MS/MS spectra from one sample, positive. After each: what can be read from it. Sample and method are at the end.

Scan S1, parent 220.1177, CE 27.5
57.071(7%) C4H9+ (C5H9NO5 lost), 59.050(4%) C3H7O+ (C6H11NO4 lost), 67.055(5%) C5H7+ (C4H11NO5 lost), 69.071(5%) C5H9+ (C4H9NO5 lost), 70.029(7%) C3H4NO+ (C6H14O4 lost), 72.045(17%) C3H6NO+ (C6H12O4 lost), 73.029(3%) C3H5O2+ (C6H13NO3 lost), 85.065(10%) C5H9O+ (C4H9NO4 lost), 86.097(2%) C5H12N+ (C4H6O5 lost), 87.081(2%) C5H11O+ (C4H7NO4 lost), 90.055(100%) C3H8NO2+ (C6H10O3 lost), 95.050(6%) C6H7O+ (C3H11NO4 lost), 96.081(3%) C6H10N+ (C3H8O5 lost), 98.024(15%) C4H4NO2+ (C5H14O3 lost), 100.040(3%) C4H6NO2+ (C5H12O3 lost), 103.076(8%) C5H11O2+ (C4H7NO3 lost), 113.060(4%) C6H9O2+ (C3H9NO3 lost), 116.034(15%) C4H6NO3+ (C5H12O2 lost), 124.076(16%) C7H10NO+ (C2H8O4 lost), 142.086(8%) C7H12NO2+ (C2H6O3 lost), 160.097(3%) C7H14NO3+ (C2H4O2 lost), 166.086(3%) C9H12NO2+ (3 H2O lost), 174.113(3%) C8H16NO3+ (CH2O2 lost), 184.097(21%) C9H14NO3+ (2 H2O lost), 202.107(29%) C9H16NO4+ (H2O lost), 220.118(27%) precursor
Interpretation: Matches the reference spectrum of pantothenic acid. Formula C9H17NO5, ion [M+H]+, structure CC(C)(CO)C(O)C(=O)NCCC(=O)O.

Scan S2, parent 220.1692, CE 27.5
118.065(8%) C8H8N+ (C6H14O lost), 132.081(2%) C9H10N+ (C5H12O lost), 133.088(1%), 134.096(1%), 146.096(2%) C10H12N+ (C4H10O lost), 162.091(5%) C10H12NO+ (C4H10 lost), 176.108(4%) C11H14NO+ (C3H8 lost), 176.143(26%) C12H18N+ (C2H4O lost), 177.115(1%), 190.122(2%) C12H16NO+ (C2H6 lost), 202.159(1%), 220.169(100%) precursor
Interpretation: C14H22NO+; most likely C14H21NO as [M+H]+. No structure assigned. Confidence 0.98.
Chance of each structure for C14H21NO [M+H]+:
0.14 4-(4-butylphenyl)morpholine, CCCCc1ccc(N2CCOCC2)cc1
0.05 4-[4-(2-methylpropyl)phenyl]morpholine, CC(C)Cc1ccc(N2CCOCC2)cc1
0.04 4-[3-(2-methylpropyl)phenyl]morpholine, CC(C)Cc1cccc(N2CCOCC2)c1
0.77 other

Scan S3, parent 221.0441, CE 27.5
79.055(1%), 81.070(1%), 91.055(2%) C7H7+ (C4H2O5 lost), 93.070(1%), 95.049(1%), 95.086(1%), 97.029(1%) C5H5O2+ (C6H4O3 lost), 103.054(2%) C8H7+ (C3H2O5 lost), 105.034(1%) C7H5O+ (C4H4O4 lost), 105.070(1%) C8H9+ (C3O5 lost), 107.049(1%) C7H7O+ (C4H2O4 lost), 107.086(1%), 109.101(1%), 119.049(1%) C8H7O+ (C3H2O4 lost), 119.085(1%), 131.049(2%) C9H7O+ (C2H2O4 lost), 133.101(1%), 135.044(1%) C8H7O2+ (C3H2O3 lost), 137.059(1%), 139.039(1%) C7H7O3+ (C4H2O2 lost), 147.044(3%) C9H7O2+ (C2H2O3 lost), 149.059(1%) C9H9O2+ (C2O3 lost), 150.031(21%) C8H6O3+•, 161.023(1%) C9H5O3+ (C2H4O2 lost), 161.059(1%), 161.132(1%), 163.039(5%) C9H7O3+ (C2H2O2 lost), 165.018(20%) C8H5O4+ (C3H4O lost), 175.039(2%) C10H7O3+ (CH2O2 lost), 177.055(5%) C10H9O3+ (CO2 lost), 178.026(3%) C9H6O4+•, 189.018(1%), 191.034(11%) C10H7O4+ (CH2O lost), 193.050(1%) C10H9O4+ (CO lost), 203.034(2%) C11H7O4+ (H2O lost), 221.044(100%) precursor
Interpretation: Composition C11H9O5+; not identified further. Confidence 1.00.

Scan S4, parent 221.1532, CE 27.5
55.055(17%) C4H7+ (C10H14O2 lost), 67.055(37%) C5H7+ (C9H14O2 lost), 69.071(15%) C5H9+ (C9H12O2 lost), 71.050(15%) C4H7O+ (C10H14O lost), 79.055(54%) C6H7+ (C8H14O2 lost), 81.070(53%) C6H9+ (C8H12O2 lost), 85.029(8%) C4H5O2+ (C10H16 lost), 91.055(47%) C7H7+ (C7H14O2 lost), 93.070(70%) C7H9+ (C7H12O2 lost), 95.050(87%) C6H7O+ (C8H14O lost), 95.086(30%) C7H11+ (C7H10O2 lost), 97.065(21%) C6H9O+ (C8H12O lost), 105.070(45%) C8H9+ (C6H12O2 lost), 107.049(22%) C7H7O+ (C7H14O lost), 107.086(46%) C8H11+ (C6H10O2 lost), 109.065(15%) C7H9O+ (C7H12O lost), 109.102(11%) C8H13+ (C6H8O2 lost), 111.044(16%) C6H7O2+ (C8H14 lost), 117.070(12%) C9H9+ (C5H12O2 lost), 119.086(37%) C9H11+ (C5H10O2 lost), 121.065(14%) C8H9O+ (C6H12O lost), 121.101(13%) C9H13+ (C5H8O2 lost), 129.070(9%), 131.086(8%) C10H11+ (C4H10O2 lost), 133.065(12%) C9H9O+ (C5H12O lost), 133.101(20%) C10H13+ (C4H8O2 lost), 135.117(9%) C10H15+ (C4H6O2 lost), 143.085(14%) C11H11+ (C3H10O2 lost), 145.101(10%) C11H13+ (C3H8O2 lost), 159.117(10%) C12H15+ (C2H6O2 lost), 161.132(29%) C12H17+ (C2H4O2 lost), 163.112(13%) C11H15O+ (C3H6O lost), 179.143(18%) C12H19O+ (C2H2O lost), 185.133(15%) C14H17+ (2 H2O lost), 203.143(16%) C14H19O+ (H2O lost), 221.153(100%) precursor
Interpretation: Composition C14H21O2+; not identified further. Confidence 1.00.

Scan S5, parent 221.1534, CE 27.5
53.039(7%) C4H5+ (C10H16O2 lost), 55.055(11%) C4H7+ (C10H14O2 lost), 67.055(15%) C5H7+ (C9H14O2 lost), 69.071(13%) C5H9+ (C9H12O2 lost), 69.987(5%), 71.050(4%) C4H7O+ (C10H14O lost), 79.055(65%) C6H7+ (C8H14O2 lost), 81.070(36%) C6H9+ (C8H12O2 lost), 83.086(5%) C6H11+ (C8H10O2 lost), 85.065(4%) C5H9O+ (C9H12O lost), 91.055(46%) C7H7+ (C7H14O2 lost), 93.070(100%) C7H9+ (C7H12O2 lost), 95.049(11%) C6H7O+ (C8H14O lost), 95.086(19%) C7H11+ (C7H10O2 lost), 105.070(40%) C8H9+ (C6H12O2 lost), 107.086(70%) C8H11+ (C6H10O2 lost), 109.065(8%) C7H9O+ (C7H12O lost), 117.070(4%) C9H9+ (C5H12O2 lost), 119.086(35%) C9H11+ (C5H10O2 lost), 121.065(5%) C8H9O+ (C6H12O lost), 121.101(19%) C9H13+ (C5H8O2 lost), 123.081(6%) C8H11O+ (C6H10O lost), 129.070(4%), 131.085(7%) C10H11+ (C4H10O2 lost), 133.101(10%) C10H13+ (C4H8O2 lost), 143.085(8%) C11H11+ (C3H10O2 lost), 147.117(5%) C11H15+ (C3H6O2 lost), 157.101(4%) C12H13+ (C2H8O2 lost), 159.117(8%) C12H15+ (C2H6O2 lost), 161.096(4%), 161.132(33%) C12H17+ (C2H4O2 lost), 175.111(6%) C12H15O+ (C2H6O lost), 175.148(8%) C13H19+ (CH2O2 lost), 185.133(16%) C14H17+ (2 H2O lost), 203.143(10%) C14H19O+ (H2O lost), 221.153(28%) precursor
Interpretation: Composition C14H21O2+; not identified further. Confidence 1.00.

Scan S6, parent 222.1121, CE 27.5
56.966(2%), 60.045(4%) C2H6NO+ (C10H10O2 lost), 70.066(2%), 90.055(7%) C3H8NO2+ (C9H8O lost), 92.060(3%), 103.055(52%) C8H7+ (C4H9NO3 lost), 120.081(6%) C8H10N+ (C4H6O3 lost), 131.049(98%) C9H7O+ (C3H9NO2 lost), 137.059(12%) C8H9O2+ (C4H7NO lost), 148.075(4%) C9H10NO+ (C3H6O2 lost), 161.059(2%), 161.083(5%), 163.075(60%) C10H11O2+ (C2H5NO lost), 176.070(11%) C10H10NO2+ (C2H6O lost), 180.102(6%) C10H14NO2+ (C2H2O lost), 189.078(6%), 190.086(9%) C11H12NO2+ (CH4O lost), 204.100(2%), 207.089(10%) C11H13NO3+•, 222.112(100%) precursor
Interpretation: Composition C12H16NO3+; not identified further. Confidence 0.99.
Chance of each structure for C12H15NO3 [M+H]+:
0.28 N-[3-(4-hydroxy-3-methoxyphenyl)prop-2-enyl]acetamide, COc1cc(C=CCNC(C)=O)ccc1O
0.72 other

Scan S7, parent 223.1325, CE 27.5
55.019(2%), 55.055(5%) C4H7+ (C9H12O3 lost), 67.055(9%) C5H7+ (C8H12O3 lost), 69.071(4%) C5H9+ (C8H10O3 lost), 79.055(8%) C6H7+ (C7H12O3 lost), 81.034(6%) C5H5O+ (C8H14O2 lost), 81.070(13%) C6H9+ (C7H10O3 lost), 83.050(3%), 83.086(2%), 85.029(3%), 91.055(6%) C7H7+ (C6H12O3 lost), 93.070(7%) C7H9+ (C6H10O3 lost), 95.050(100%) C6H7O+ (C7H12O2 lost), 95.086(8%) C7H11+ (C6H8O3 lost), 97.065(2%), 105.070(4%), 107.049(2%), 107.086(5%) C8H11+ (C5H8O3 lost), 109.065(4%), 117.070(3%), 119.086(4%) C9H11+ (C4H8O3 lost), 121.065(3%), 121.101(3%), 123.080(4%) C8H11O+ (C5H8O2 lost), 135.081(2%), 135.116(4%), 145.101(5%) C11H13+ (C2H6O3 lost), 147.080(4%), 149.023(5%), 159.117(3%), 163.112(15%) C11H15O+ (C2H4O2 lost), 177.128(2%), 187.112(2%), 205.122(3%), 223.133(10%) precursor
Interpretation: Composition C13H19O3+; not identified further. Confidence 0.99.

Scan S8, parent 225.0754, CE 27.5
95.050(4%) C6H7O+ (C5H6O4 lost), 109.065(4%) C7H9O+ (C4H4O4 lost), 111.044(9%) C6H7O2+ (C5H6O3 lost), 123.044(14%) C7H7O2+ (C4H6O3 lost), 124.052(3%), 125.060(5%) C7H9O2+ (C4H4O3 lost), 138.067(58%) C8H10O2+•, 139.039(30%) C7H7O3+ (C4H6O2 lost), 139.075(8%) C8H11O2+ (C3H2O3 lost), 153.054(10%) C8H9O3+ (C3H4O2 lost), 154.062(100%) C8H10O3+•, 167.034(5%) C8H7O4+ (C3H6O lost), 167.070(6%) C9H11O3+ (C2H2O2 lost), 168.078(13%) C9H12O3+•, 169.086(70%) C9H13O3+ (C2O2 lost), 182.058(5%), 197.081(40%) C10H13O4+ (CO lost), 207.065(2%), 225.074(9%) precursor
Interpretation: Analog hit: Methyl beta-orcinolcarboxylate | COC(=O)c1c(C)cc(O)c(C)c1O | [M+H]+ | delta +27.9949 | +CO. Ion C11H13O5+, neutral C11H12O5. The scaffold is a hypothesis.

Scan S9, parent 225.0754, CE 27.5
67.055(5%) C5H7+ (C6H6O5 lost), 71.050(4%) C4H7O+ (C7H6O4 lost), 79.055(5%) C6H7+ (C5H6O5 lost), 81.070(8%) C6H9+ (C5H4O5 lost), 83.050(5%) C5H7O+ (C6H6O4 lost), 91.055(5%) C7H7+ (C4H6O5 lost), 93.070(6%) C7H9+ (C4H4O5 lost), 95.050(7%) C6H7O+ (C5H6O4 lost), 95.086(5%) C7H11+ (C4H2O5 lost), 105.070(7%) C8H9+ (C3H4O5 lost), 107.086(8%) C8H11+ (C3H2O5 lost), 109.065(9%) C7H9O+ (C4H4O4 lost), 109.101(5%) C8H13+ (C3O5 lost), 111.044(10%) C6H7O2+ (C5H6O3 lost), 119.086(7%) C9H11+ (C2H2O5 lost), 121.101(7%), 123.044(14%) C7H7O2+ (C4H6O3 lost), 123.081(6%) C8H11O+ (C3H2O4 lost), 125.060(7%) C7H9O2+ (C4H4O3 lost), 135.080(4%) C9H11O+ (C2H2O4 lost), 138.067(55%) C8H10O2+•, 139.039(31%) C7H7O3+ (C4H6O2 lost), 139.075(8%) C8H11O2+ (C3H2O3 lost), 151.112(5%), 153.054(11%) C8H9O3+ (C3H4O2 lost), 154.062(100%) C8H10O3+•, 167.034(5%) C8H7O4+ (C3H6O lost), 167.070(7%) C9H11O3+ (C2H2O2 lost), 168.078(12%) C9H12O3+•, 169.086(68%) C9H13O3+ (C2O2 lost), 179.085(7%), 182.057(5%), 197.081(44%) C10H13O4+ (CO lost), 207.138(6%), 210.067(5%), 225.075(9%) precursor
Interpretation: C11H13O5+; most likely C11H12O5 as [M+H]+. No structure assigned. Confidence 0.98.
Chance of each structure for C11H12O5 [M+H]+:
0.25 2-oxo-2-(3,4,5-trimethoxyphenyl)acetaldehyde, COc1cc(C(=O)C=O)cc(OC)c1OC
0.04 2-(3,4-dimethoxyphenoxy)propanedial, COc1ccc(OC(C=O)C=O)cc1OC
0.71 other

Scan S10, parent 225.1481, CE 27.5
55.055(31%) C4H7+ (C9H14O3 lost), 67.055(27%) C5H7+ (C8H14O3 lost), 69.034(6%) C4H5O+ (C9H16O2 lost), 69.071(10%) C5H9+ (C8H12O3 lost), 71.050(6%) C4H7O+ (C9H14O2 lost), 79.055(26%) C6H7+ (C7H14O3 lost), 81.034(100%) C5H5O+ (C8H16O2 lost), 81.070(29%) C6H9+ (C7H12O3 lost), 83.050(28%) C5H7O+ (C8H14O2 lost), 83.086(35%) C6H11+ (C7H10O3 lost), 91.055(29%) C7H7+ (C6H14O3 lost), 93.070(15%) C7H9+ (C6H12O3 lost), 95.050(38%) C6H7O+ (C7H14O2 lost), 95.086(10%) C7H11+ (C6H10O3 lost), 105.070(21%) C8H9+ (C5H12O3 lost), 107.049(9%) C7H7O+ (C6H14O2 lost), 107.086(10%) C8H11+ (C5H10O3 lost), 109.065(8%) C7H9O+ (C6H12O2 lost), 111.081(12%) C7H11O+ (C6H10O2 lost), 119.086(17%) C9H11+ (C4H10O3 lost), 121.101(10%) C9H13+ (C4H8O3 lost), 129.070(11%) C10H9+ (C3H12O3 lost), 131.085(12%) C10H11+ (C3H10O3 lost), 133.101(11%) C10H13+ (C3H8O3 lost), 138.067(18%) C8H10O2+•, 139.039(10%) C7H7O3+ (C6H14 lost), 147.117(12%) C11H15+ (C2H6O3 lost), 149.096(9%) C10H13O+ (C3H8O2 lost), 154.062(33%) C8H10O3+•, 157.101(18%) C12H13+ (CH8O3 lost), 169.086(22%) C9H13O3+ (C4H8 lost), 175.112(18%) C12H15O+ (CH6O2 lost), 193.122(46%) C12H17O2+ (CH4O lost), 197.060(10%), 197.081(15%), 225.145(5%)
Interpretation: C13H21O3+; most likely C13H20O3 as [M+H]+. No structure assigned. Confidence 0.95.
Chance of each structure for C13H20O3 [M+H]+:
0.46 methyl 8-(furan-2-yl)octanoate, COC(=O)CCCCCCCc1ccco1
0.04 1-(furan-2-yl)-6-methoxy-6-methylheptan-3-one, COC(C)(C)CCC(=O)CCc1ccco1
0.50 other

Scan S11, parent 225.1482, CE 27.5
55.055(27%) C4H7+ (C9H14O3 lost), 57.034(5%) C3H5O+ (C10H16O2 lost), 67.055(22%) C5H7+ (C8H14O3 lost), 69.034(5%) C4H5O+ (C9H16O2 lost), 69.071(8%) C5H9+ (C8H12O3 lost), 79.055(28%) C6H7+ (C7H14O3 lost), 81.034(100%) C5H5O+ (C8H16O2 lost), 81.070(28%) C6H9+ (C7H12O3 lost), 83.050(29%) C5H7O+ (C8H14O2 lost), 83.086(31%) C6H11+ (C7H10O3 lost), 91.055(28%) C7H7+ (C6H14O3 lost), 93.070(13%) C7H9+ (C6H12O3 lost), 95.049(33%) C6H7O+ (C7H14O2 lost), 95.086(9%) C7H11+ (C6H10O3 lost), 105.070(17%) C8H9+ (C5H12O3 lost), 107.049(7%) C7H7O+ (C6H14O2 lost), 107.086(7%) C8H11+ (C5H10O3 lost), 109.065(8%) C7H9O+ (C6H12O2 lost), 111.044(6%) C6H7O2+ (C7H14O lost), 111.081(14%) C7H11O+ (C6H10O2 lost), 119.086(17%) C9H11+ (C4H10O3 lost), 121.101(8%) C9H13+ (C4H8O3 lost), 129.070(10%) C10H9+ (C3H12O3 lost), 131.085(10%) C10H11+ (C3H10O3 lost), 133.101(9%) C10H13+ (C3H8O3 lost), 138.067(20%) C8H10O2+•, 139.039(12%) C7H7O3+ (C6H14 lost), 147.116(10%) C11H15+ (C2H6O3 lost), 149.096(9%) C10H13O+ (C3H8O2 lost), 154.062(36%) C8H10O3+•, 157.101(14%) C12H13+ (CH8O3 lost), 168.078(7%), 169.086(23%) C9H13O3+ (C4H8 lost), 175.111(15%) C12H15O+ (CH6O2 lost), 193.122(48%) C12H17O2+ (CH4O lost), 197.081(16%)
Interpretation: C13H21O3+; most likely C13H20O3 as [M+H]+. No structure assigned. Confidence 0.95.
Chance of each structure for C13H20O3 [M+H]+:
0.46 methyl 8-(furan-2-yl)octanoate, COC(=O)CCCCCCCc1ccco1
0.04 1-(furan-2-yl)-6-methoxy-6-methylheptan-3-one, COC(C)(C)CCC(=O)CCc1ccco1
0.50 other

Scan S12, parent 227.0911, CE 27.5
55.055(3%), 67.055(4%) C5H7+ (C6H8O5 lost), 69.034(6%) C4H5O+ (C7H10O4 lost), 73.029(3%), 78.047(3%), 79.055(6%) C6H7+ (C5H8O5 lost), 81.070(7%) C6H9+ (C5H6O5 lost), 85.065(5%) C5H9O+ (C6H6O4 lost), 91.055(10%) C7H7+ (C4H8O5 lost), 93.070(8%) C7H9+ (C4H6O5 lost), 95.050(7%) C6H7O+ (C5H8O4 lost), 97.065(4%), 100.112(11%), 103.055(9%) C8H7+ (C3H8O5 lost), 107.049(5%) C7H7O+ (C4H8O4 lost), 107.086(6%) C8H11+ (C3H4O5 lost), 121.065(14%) C8H9O+ (C3H6O4 lost), 121.101(4%) C9H13+ (C2H2O5 lost), 123.044(10%) C7H7O2+ (C4H8O3 lost), 123.117(5%), 124.052(3%), 131.049(6%) C9H7O+ (C2H8O4 lost), 131.086(4%) C10H11+ (CH4O5 lost), 137.060(9%) C8H9O2+ (C3H6O3 lost), 140.047(8%), 149.060(14%) C9H9O2+ (C2H6O3 lost), 149.096(5%) C10H13O+ (CH2O4 lost), 155.070(6%) C8H11O3+ (C3H4O2 lost), 159.044(4%), 167.070(100%) C9H11O3+ (C2H4O2 lost), 177.054(28%) C10H9O3+ (CH6O2 lost), 181.049(9%) C9H9O4+ (C2H6O lost), 183.138(3%), 191.105(3%), 209.080(8%) C11H13O4+ (H2O lost), 209.152(9%)
Interpretation: C11H15O5+; most likely C11H14O5 as [M+H]+. No structure assigned. Confidence 0.94.

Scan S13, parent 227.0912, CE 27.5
67.055(5%) C5H7+ (C6H8O5 lost), 69.071(6%) C5H9+ (C6H6O5 lost), 71.050(7%) C4H7O+ (C7H8O4 lost), 79.055(6%) C6H7+ (C5H8O5 lost), 81.070(7%) C6H9+ (C5H6O5 lost), 91.055(8%) C7H7+ (C4H8O5 lost), 93.070(10%) C7H9+ (C4H6O5 lost), 95.050(25%) C6H7O+ (C5H8O4 lost), 95.086(5%) C7H11+ (C4H4O5 lost), 97.065(5%) C6H9O+ (C5H6O4 lost), 99.081(8%) C6H11O+ (C5H4O4 lost), 105.070(5%) C8H9+ (C3H6O5 lost), 107.049(7%) C7H7O+ (C4H8O4 lost), 107.086(9%) C8H11+ (C3H4O5 lost), 108.057(5%), 109.065(6%) C7H9O+ (C4H6O4 lost), 121.029(5%) C7H5O2+ (C4H10O3 lost), 121.065(6%) C8H9O+ (C3H6O4 lost), 121.101(9%) C9H13+ (C2H2O5 lost), 125.096(5%) C8H13O+ (C3H2O4 lost), 133.101(8%), 136.052(27%) C8H8O2+•, 151.075(67%) C9H11O2+ (C2H4O3 lost), 153.091(11%) C9H13O2+ (C2H2O3 lost), 154.062(24%) C8H10O3+•, 163.039(6%) C9H7O3+ (C2H8O2 lost), 166.063(5%), 167.070(7%) C9H11O3+ (C2H4O2 lost), 169.086(9%) C9H13O3+ (C2H2O2 lost), 171.101(5%) C9H15O3+ (C2O2 lost), 178.062(24%) C10H10O3+•, 179.070(5%) C10H11O3+ (CH4O2 lost), 181.086(100%) C10H13O3+ (CH2O2 lost), 194.057(6%), 209.081(38%) C11H13O4+ (H2O lost), 227.091(6%) precursor
Interpretation: C11H15O5+; most likely C11H14O5 as [M+H]+. No structure assigned. Confidence 1.00.

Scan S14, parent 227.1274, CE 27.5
55.055(6%), 57.071(5%), 67.055(31%), 69.071(7%), 71.050(19%), 79.055(30%) C6H7+ (C6H12O4 lost), 81.070(6%) C6H9+ (C6H10O4 lost), 83.050(8%) C5H7O+ (C7H12O3 lost), 85.065(100%) C5H9O+ (C7H10O3 lost), 91.055(20%) C7H7+ (C5H12O4 lost), 93.070(25%) C7H9+ (C5H10O4 lost), 95.050(11%) C6H7O+ (C6H12O3 lost), 99.081(5%), 105.070(21%) C8H9+ (C4H10O4 lost), 107.049(13%) C7H7O+ (C5H12O3 lost), 107.086(30%) C8H11+ (C4H8O4 lost), 111.044(16%) C6H7O2+ (C6H12O2 lost), 117.070(7%) C9H9+ (C3H10O4 lost), 119.086(18%) C9H11+ (C3H8O4 lost), 121.065(14%) C8H9O+ (C4H10O3 lost), 121.101(22%) C9H13+ (C3H6O4 lost), 125.060(9%) C7H9O2+ (C5H10O2 lost), 129.070(6%) C10H9+ (C2H10O4 lost), 131.085(64%) C10H11+ (C2H8O4 lost), 135.117(7%) C10H15+ (C2H4O4 lost), 137.096(7%) C9H13O+ (C3H6O3 lost), 145.101(31%) C11H13+ (CH6O4 lost), 149.096(66%) C10H13O+ (C2H6O3 lost), 155.070(5%) C8H11O3+ (C4H8O lost), 163.112(22%) C11H15O+ (CH2O2 + H2O lost), 165.091(10%) C10H13O2+ (C2H6O2 lost), 167.106(31%) C10H15O2+ (C2H4O2 lost), 173.096(9%) C12H13O+ (3 H2O lost), 191.106(56%) C12H15O2+ (2 H2O lost), 209.117(49%) C12H17O3+ (H2O lost), 227.127(21%) precursor
Interpretation: [M+H]+ of C12H18O4. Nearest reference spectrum 12-hydroxyjasmonic acid, O=C(O)CC1CCC(=O)C1CC=CCCO; the fit is partial, so an isomer is as likely.

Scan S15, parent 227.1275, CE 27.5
55.055(8%), 57.071(7%), 67.055(34%), 69.071(9%), 71.050(19%), 79.055(31%) C6H7+ (C6H12O4 lost), 81.070(11%) C6H9+ (C6H10O4 lost), 83.050(12%) C5H7O+ (C7H12O3 lost), 85.065(100%) C5H9O+ (C7H10O3 lost), 91.055(22%) C7H7+ (C5H12O4 lost), 93.070(30%) C7H9+ (C5H10O4 lost), 95.049(10%) C6H7O+ (C6H12O3 lost), 100.112(8%), 105.070(23%) C8H9+ (C4H10O4 lost), 107.049(16%) C7H7O+ (C5H12O3 lost), 107.086(35%) C8H11+ (C4H8O4 lost), 111.044(15%) C6H7O2+ (C6H12O2 lost), 117.070(9%) C9H9+ (C3H10O4 lost), 119.086(20%) C9H11+ (C3H8O4 lost), 121.065(17%) C8H9O+ (C4H10O3 lost), 121.101(25%) C9H13+ (C3H6O4 lost), 125.060(7%) C7H9O2+ (C5H10O2 lost), 129.070(7%) C10H9+ (C2H10O4 lost), 131.085(70%) C10H11+ (C2H8O4 lost), 135.117(7%) C10H15+ (C2H4O4 lost), 145.101(29%) C11H13+ (CH6O4 lost), 147.080(6%) C10H11O+ (C2H8O3 lost), 149.096(72%) C10H13O+ (C2H6O3 lost), 163.112(25%) C11H15O+ (CH2O2 + H2O lost), 165.091(11%) C10H13O2+ (C2H6O2 lost), 167.070(18%) C9H11O3+ (C3H8O lost), 167.106(34%) C10H15O2+ (C2H4O2 lost), 173.096(8%) C12H13O+ (3 H2O lost), 191.106(58%) C12H15O2+ (2 H2O lost), 209.117(52%) C12H17O3+ (H2O lost), 227.127(16%) precursor
Interpretation: C12H18O4, [M+H]+: 12-hydroxyjasmonic acid or an isomer (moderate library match). O=C(O)CC1CCC(=O)C1CC=CCCO.

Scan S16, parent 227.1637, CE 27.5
55.055(16%) C4H7+ (C9H16O3 lost), 67.055(14%) C5H7+ (C8H16O3 lost), 69.071(18%) C5H9+ (C8H14O3 lost), 71.050(35%) C4H7O+ (C9H16O2 lost), 79.055(11%) C6H7+ (C7H16O3 lost), 81.070(25%) C6H9+ (C7H14O3 lost), 85.065(18%) C5H9O+ (C8H14O2 lost), 91.055(11%) C7H7+ (C6H16O3 lost), 93.070(32%) C7H9+ (C6H14O3 lost), 95.050(100%) C6H7O+ (C7H16O2 lost), 95.086(21%) C7H11+ (C6H12O3 lost), 97.065(22%) C6H9O+ (C7H14O2 lost), 99.044(35%) C5H7O2+ (C8H16O lost), 99.081(33%) C6H11O+ (C7H12O2 lost), 100.112(21%), 105.070(16%) C8H9+ (C5H14O3 lost), 107.086(36%) C8H11+ (C5H12O3 lost), 109.065(18%) C7H9O+ (C6H14O2 lost), 109.101(15%) C8H13+ (C5H10O3 lost), 119.086(12%) C9H11+ (C4H12O3 lost), 121.101(37%) C9H13+ (C4H10O3 lost), 123.117(22%) C9H15+ (C4H8O3 lost), 125.096(21%) C8H13O+ (C5H10O2 lost), 127.075(17%) C7H11O2+ (C6H12O lost), 131.086(10%) C10H11+ (C3H12O3 lost), 133.101(39%) C10H13+ (C3H10O3 lost), 135.117(13%) C10H15+ (C3H8O3 lost), 139.112(13%) C9H15O+ (C4H8O2 lost), 143.106(12%) C8H15O2+ (C5H8O lost), 149.132(14%) C11H17+ (C2H6O3 lost), 153.091(30%) C9H13O2+ (C4H10O lost), 171.102(16%) C9H15O3+ (C4H8 lost), 173.132(18%) C13H17+ (3 H2O lost), 191.143(17%) C13H19O+ (2 H2O lost), 209.153(18%) C13H21O2+ (H2O lost), 227.163(64%) precursor
Interpretation: C13H23O3+; most likely C13H22O3 as [M+H]+. No structure assigned. Confidence 0.93.

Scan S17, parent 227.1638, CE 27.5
55.055(11%) C4H7+ (C9H16O3 lost), 67.055(10%) C5H7+ (C8H16O3 lost), 69.071(13%) C5H9+ (C8H14O3 lost), 71.050(41%) C4H7O+ (C9H16O2 lost), 81.070(25%) C6H9+ (C7H14O3 lost), 85.065(15%) C5H9O+ (C8H14O2 lost), 91.055(11%) C7H7+ (C6H16O3 lost), 93.070(33%) C7H9+ (C6H14O3 lost), 95.050(100%) C6H7O+ (C7H16O2 lost), 95.086(19%) C7H11+ (C6H12O3 lost), 97.065(22%) C6H9O+ (C7H14O2 lost), 99.044(26%) C5H7O2+ (C8H16O lost), 99.081(37%) C6H11O+ (C7H12O2 lost), 105.070(19%) C8H9+ (C5H14O3 lost), 107.086(42%) C8H11+ (C5H12O3 lost), 109.065(19%) C7H9O+ (C6H14O2 lost), 109.102(17%) C8H13+ (C5H10O3 lost), 111.081(10%) C7H11O+ (C6H12O2 lost), 119.086(14%) C9H11+ (C4H12O3 lost), 121.101(47%) C9H13+ (C4H10O3 lost), 125.096(17%) C8H13O+ (C5H10O2 lost), 127.075(17%) C7H11O2+ (C6H12O lost), 131.085(13%) C10H11+ (C3H12O3 lost), 133.101(36%) C10H13+ (C3H10O3 lost), 135.117(12%) C10H15+ (C3H8O3 lost), 139.112(14%) C9H15O+ (C4H8O2 lost), 143.107(12%) C8H15O2+ (C5H8O lost), 149.133(12%) C11H17+ (C2H6O3 lost), 151.112(12%) C10H15O+ (C3H8O2 lost), 153.091(27%) C9H13O2+ (C4H10O lost), 171.102(20%) C9H15O3+ (C4H8 lost), 173.133(18%) C13H17+ (3 H2O lost), 191.143(17%) C13H19O+ (2 H2O lost), 209.097(10%), 209.153(15%) C13H21O2+ (H2O lost), 227.164(66%) precursor
Interpretation: C13H23O3+; most likely C13H22O3 as [M+H]+. No structure assigned. Confidence 0.90.

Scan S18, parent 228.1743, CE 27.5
156.081(1%), 170.096(1%) C12H12N+ (C4H10 lost), 171.104(2%), 184.112(1%), 185.119(1%), 198.128(2%) C14H16N+ (C2H6 lost), 212.143(31%) C15H18N+ (CH4 lost), 213.151(4%) C15H19N+•, 228.174(100%) precursor
Interpretation: C16H22N+; most likely C16H21N as [M+H]+. No structure assigned. Confidence 0.95.
